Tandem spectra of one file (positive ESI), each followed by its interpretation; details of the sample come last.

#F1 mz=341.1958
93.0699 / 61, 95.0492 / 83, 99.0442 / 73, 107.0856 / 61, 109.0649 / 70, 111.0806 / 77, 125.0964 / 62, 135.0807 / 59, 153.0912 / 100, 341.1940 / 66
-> Ion formula C18H29O6+; adduct and structure open. Retention 2.7 min.
Fragment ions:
93.0699 C7H9+
95.0492 C6H7O+
99.0442 C5H7O2+
107.0856 C8H11+
109.0649 C7H9O+
111.0806 C7H11O+
125.0964 C8H13O+
135.0807 C9H11O+
153.0912 C9H13O2+
341.1940 C18H29O6+ (precursor)

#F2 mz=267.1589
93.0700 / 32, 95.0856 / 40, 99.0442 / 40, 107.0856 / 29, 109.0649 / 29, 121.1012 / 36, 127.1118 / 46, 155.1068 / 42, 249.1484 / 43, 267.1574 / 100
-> Ion formula C15H23O4+; adduct and structure open. Retention 2.7 min.
Fragment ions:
93.0700 C7H9+
95.0856 C7H11+
99.0442 C5H7O2+
107.0856 C8H11+
109.0649 C7H9O+
121.1012 C9H13+
127.1118 C8H15O+
155.1068 C9H15O2+
249.1484 C15H21O3+
267.1574 C15H23O4+ (precursor)

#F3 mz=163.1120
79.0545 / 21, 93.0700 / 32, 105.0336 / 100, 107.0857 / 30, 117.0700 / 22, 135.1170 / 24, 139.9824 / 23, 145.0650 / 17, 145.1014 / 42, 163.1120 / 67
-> Ion formula C11H15O+; adduct and structure open. Retention 2.7 min.
Fragment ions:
79.0545 C6H7+
93.0700 C7H9+
105.0336 C7H5O+
107.0857 C8H11+
117.0700 C9H9+
135.1170 C10H15+
145.1014 C11H13+
163.1120 C11H15O+ (precursor)

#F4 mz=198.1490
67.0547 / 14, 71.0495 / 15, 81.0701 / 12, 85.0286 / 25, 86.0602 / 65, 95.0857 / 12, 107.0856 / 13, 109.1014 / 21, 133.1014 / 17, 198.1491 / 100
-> Tentative composition C11H20NO2+. Retention 2.7 min.
Fragment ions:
67.0547 C5H7+
71.0495 C4H7O+
81.0701 C6H9+
85.0286 C4H5O2+
86.0602 C4H8NO+
95.0857 C7H11+
107.0856 C8H11+
109.1014 C8H13+
133.1014 C10H13+
198.1491 C11H20NO2+ (precursor)

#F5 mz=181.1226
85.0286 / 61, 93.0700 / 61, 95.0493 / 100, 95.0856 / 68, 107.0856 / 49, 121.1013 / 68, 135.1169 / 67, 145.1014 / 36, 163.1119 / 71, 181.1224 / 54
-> Ion formula C11H17O2+; adduct and structure open. Retention 2.7 min.
Fragment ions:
85.0286 C4H5O2+
93.0700 C7H9+
95.0493 C6H7O+
95.0856 C7H11+
107.0856 C8H11+
121.1013 C9H13+
135.1169 C10H15+
145.1014 C11H13+
163.1119 C11H15O+
181.1224 C11H17O2+ (precursor)

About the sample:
Source: Homo sapiens
MS platform: Q Exactive
Material: arm skin swab
Extract: ethanol-water (9:1)
Method: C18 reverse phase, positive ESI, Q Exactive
Time: day 4
Tags: SEED, untargeted metabolomics, fecal
